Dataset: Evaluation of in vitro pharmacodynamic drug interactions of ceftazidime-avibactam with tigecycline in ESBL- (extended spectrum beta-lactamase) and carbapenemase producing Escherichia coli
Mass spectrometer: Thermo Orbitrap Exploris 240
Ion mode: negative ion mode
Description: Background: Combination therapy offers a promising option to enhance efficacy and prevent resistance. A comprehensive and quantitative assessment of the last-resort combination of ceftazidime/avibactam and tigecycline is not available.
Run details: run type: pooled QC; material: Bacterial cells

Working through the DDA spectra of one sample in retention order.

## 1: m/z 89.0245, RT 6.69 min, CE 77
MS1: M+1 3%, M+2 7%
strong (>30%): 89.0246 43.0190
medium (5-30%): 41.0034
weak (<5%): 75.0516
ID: The ion is C3H5O3-. Likely class: Hydroxy acids and derivatives. Confidence 1.00.
Peak assignments: 41.0034 C2HO- (loss of CH4O2); 43.0190 C2H3O- (loss of CH2O2); 89.0246 C3H5O3- precursor

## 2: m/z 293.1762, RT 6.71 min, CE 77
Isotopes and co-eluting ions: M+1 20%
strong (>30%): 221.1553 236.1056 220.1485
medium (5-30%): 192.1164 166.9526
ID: No annotation.

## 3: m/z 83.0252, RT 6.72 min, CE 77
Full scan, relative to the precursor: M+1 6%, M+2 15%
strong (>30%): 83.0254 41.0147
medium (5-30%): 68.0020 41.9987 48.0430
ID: Ion C3H3N2O-, likely [M-H]- of C3H4N2O; structure open. Confidence 0.99.
Structure candidates for C3H4N2O [M-H]-, most likely first: 30% N-cyanoacetamide, CC(=O)NC#N; 70% other
Peak assignments: 41.9987 CNO- (loss of C2H3N); 68.0020 C2N2O-•; 83.0254 C3H3N2O- precursor

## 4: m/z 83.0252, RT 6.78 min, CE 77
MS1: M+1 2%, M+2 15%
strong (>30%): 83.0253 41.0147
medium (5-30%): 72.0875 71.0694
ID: The ion is C3H3N2O-. Confidence 1.00.
Structure candidates for C3H4N2O [M-H]-, most likely first: 28% 1,3-Dihydroimidazol-2-one, O=c1[nH]cc[nH]1; 5% Cyanoacetamide, N#CCC(N)=O; 4% 4H-1,3-oxazol-5-imine, N=C1CN=CO1; 63% other

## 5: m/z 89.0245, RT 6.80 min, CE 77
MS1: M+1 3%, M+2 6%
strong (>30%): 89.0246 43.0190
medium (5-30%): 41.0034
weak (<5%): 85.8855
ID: The ion is C3H5O3-. Confidence 1.00.
Peak assignments: 41.0034 C2HO- (loss of CH4O2); 43.0190 C2H3O- (loss of CH2O2); 89.0246 C3H5O3- precursor

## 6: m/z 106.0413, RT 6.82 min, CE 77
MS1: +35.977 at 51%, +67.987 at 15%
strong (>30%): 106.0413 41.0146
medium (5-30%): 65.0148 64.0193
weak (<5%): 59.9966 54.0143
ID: Ion C5H4N3-, likely [M-H]- of C5H5N3; structure open. Confidence 0.90.
Structure candidates for C5H5N3 [M-H]-, most likely first: 11% 5-ethynyl-1H-imidazol-2-amine, C#Cc1cnc(N)[nH]1; 4% CC(CC#N)=NC#N (in silico); 85% other
Peak assignments: 64.0193 C4H2N- (loss of CH2N2); 65.0148 C3HN2- (loss of C2H3N); 106.0413 C5H4N3- precursor

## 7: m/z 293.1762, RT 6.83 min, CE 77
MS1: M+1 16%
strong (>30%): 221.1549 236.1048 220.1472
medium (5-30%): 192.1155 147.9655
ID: Level 4: C17H25O4-.
Peak assignments: 220.1472 C14H20O2-•; 221.1549 C14H21O2- (loss of C3H4O2); 236.1048 C13H16O4-•

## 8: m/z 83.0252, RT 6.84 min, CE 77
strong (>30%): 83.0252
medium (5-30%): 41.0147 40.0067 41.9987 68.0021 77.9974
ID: Ion C3H3N2O-, likely [M-H]- of C3H4N2O; structure open. Confidence 0.97.
Structure candidates for C3H4N2O [M-H]-, most likely first: 43% N-cyanoacetamide, CC(=O)NC#N; 57% other
Peak assignments: 41.9987 CNO- (loss of C2H3N); 68.0021 C2N2O-•; 83.0252 C3H3N2O- precursor

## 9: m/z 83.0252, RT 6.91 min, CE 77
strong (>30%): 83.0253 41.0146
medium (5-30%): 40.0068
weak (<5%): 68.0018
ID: Ion C3H3N2O-, likely [M-H]- of C3H4N2O; structure open. Confidence 0.99.
Structure candidates for C3H4N2O [M-H]-, most likely first: 43% N-cyanoacetamide, CC(=O)NC#N; 57% other
Peak assignments: 68.0018 C2N2O-•; 83.0253 C3H3N2O- precursor

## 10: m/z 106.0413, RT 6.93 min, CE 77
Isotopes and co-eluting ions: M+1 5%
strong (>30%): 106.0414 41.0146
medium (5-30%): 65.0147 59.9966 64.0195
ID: The ion is C5H4N3-. Confidence 1.00.
Peak assignments: 64.0195 C4H2N- (loss of CH2N2); 65.0147 C3HN2- (loss of C2H3N); 106.0414 C5H4N3- precursor

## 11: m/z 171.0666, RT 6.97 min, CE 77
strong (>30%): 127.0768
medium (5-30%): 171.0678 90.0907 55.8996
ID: The ion is C8H11O4-. Confidence 1.00.
Peak assignments: 127.0768 C7H11O2- (loss of CO2); 171.0678 C8H11O4- precursor

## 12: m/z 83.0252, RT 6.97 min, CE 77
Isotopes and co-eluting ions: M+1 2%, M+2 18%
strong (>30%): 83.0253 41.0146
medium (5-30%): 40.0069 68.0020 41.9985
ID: Ion C3H3N2O-, likely [M-H]- of C3H4N2O; structure open. Confidence 0.99.
Structure candidates for C3H4N2O [M-H]-, most likely first: 43% N-cyanoacetamide, CC(=O)NC#N; 57% other
Peak assignments: 41.9985 CNO- (loss of C2H3N); 68.0020 C2N2O-•; 83.0253 C3H3N2O- precursor

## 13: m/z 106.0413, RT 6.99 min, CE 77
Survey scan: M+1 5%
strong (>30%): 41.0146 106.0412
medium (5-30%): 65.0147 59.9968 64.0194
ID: Ion C5H4N3-, likely [M-H]- of C5H5N3; structure open. Confidence 0.90.
Structure candidates for C5H5N3 [M-H]-, most likely first: 11% 5-ethynyl-1H-imidazol-2-amine, C#Cc1cnc(N)[nH]1; 4% CC(CC#N)=NC#N (in silico); 85% other
Peak assignments: 64.0194 C4H2N- (loss of CH2N2); 65.0147 C3HN2- (loss of C2H3N); 106.0412 C5H4N3- precursor

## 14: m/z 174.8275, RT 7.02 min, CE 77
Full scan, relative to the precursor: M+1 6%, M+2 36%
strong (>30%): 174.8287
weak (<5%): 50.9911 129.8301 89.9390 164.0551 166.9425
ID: No confident match or formula.

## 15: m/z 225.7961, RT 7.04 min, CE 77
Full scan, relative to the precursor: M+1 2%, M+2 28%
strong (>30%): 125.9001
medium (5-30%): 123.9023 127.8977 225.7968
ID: Unassigned.

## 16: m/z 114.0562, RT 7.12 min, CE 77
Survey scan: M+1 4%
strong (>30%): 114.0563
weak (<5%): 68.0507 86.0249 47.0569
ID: The ion is C5H8NO2-. Confidence 1.00.
Peak assignments: 68.0507 C4H6N- (loss of CH2O2); 86.0249 C3H4NO2- (loss of C2H4); 114.0563 C5H8NO2- precursor

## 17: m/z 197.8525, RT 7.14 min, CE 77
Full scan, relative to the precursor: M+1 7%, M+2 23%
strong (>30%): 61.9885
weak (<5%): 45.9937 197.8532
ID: Not annotated.

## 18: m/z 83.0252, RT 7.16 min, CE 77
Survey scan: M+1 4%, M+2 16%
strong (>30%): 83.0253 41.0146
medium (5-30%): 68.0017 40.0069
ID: Ion C3H3N2O-, likely [M-H]- of C3H4N2O; structure open. Confidence 0.99.
Structure candidates for C3H4N2O [M-H]-, most likely first: 43% N-cyanoacetamide, CC(=O)NC#N; 57% other
Peak assignments: 68.0017 C2N2O-•; 83.0253 C3H3N2O- precursor
